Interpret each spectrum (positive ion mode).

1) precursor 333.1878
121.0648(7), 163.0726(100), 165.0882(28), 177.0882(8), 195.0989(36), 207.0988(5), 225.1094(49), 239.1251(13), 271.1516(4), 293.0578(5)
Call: C12H25N6O5+; most likely C12H24N6O5 as [M+H]+. No structure assigned. Estimated probability 0.97. Retention time: 3.3 min.
Ranked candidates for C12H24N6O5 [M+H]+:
  47% COCN(COC)c1nc(NCO)nc(N(COC)COC)n1
  30% COCNc1nc(N(CO)COC)nc(N(COC)COC)n1
  23% not listed
Fragment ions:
  m/z 121.0648 C8H9O+
  m/z 163.0726 C6H7N6+
  m/z 165.0882 C6H9N6+
  m/z 177.0882 C7H9N6+
  m/z 239.1251 C9H15N6O2+
  m/z 271.1516 C10H19N6O3+

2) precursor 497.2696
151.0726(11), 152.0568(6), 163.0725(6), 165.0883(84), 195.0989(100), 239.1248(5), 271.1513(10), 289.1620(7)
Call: No annotation. Retention time: 3.3 min.

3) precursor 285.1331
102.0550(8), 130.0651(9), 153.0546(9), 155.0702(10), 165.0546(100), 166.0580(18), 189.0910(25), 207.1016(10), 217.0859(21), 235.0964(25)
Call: C14H21O6+; most likely C14H20O6 as [M+H]+. No structure assigned. Estimated probability 0.96. Retention time: 3.3 min.
Fragment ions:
  m/z 153.0546 C8H9O3+
  m/z 155.0702 C8H11O3+
  m/z 165.0546 C9H9O3+
  m/z 189.0910 C12H13O2+
  m/z 207.1016 C12H15O3+
  m/z 217.0859 C13H13O3+
  m/z 235.0964 C13H15O4+

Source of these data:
Organism: Alternaria
Mass spectrometer: Q Exactive
Sample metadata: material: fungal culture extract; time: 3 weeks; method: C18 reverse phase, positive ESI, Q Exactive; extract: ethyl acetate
Data set: Chemical and Genetic Fungal Diversity
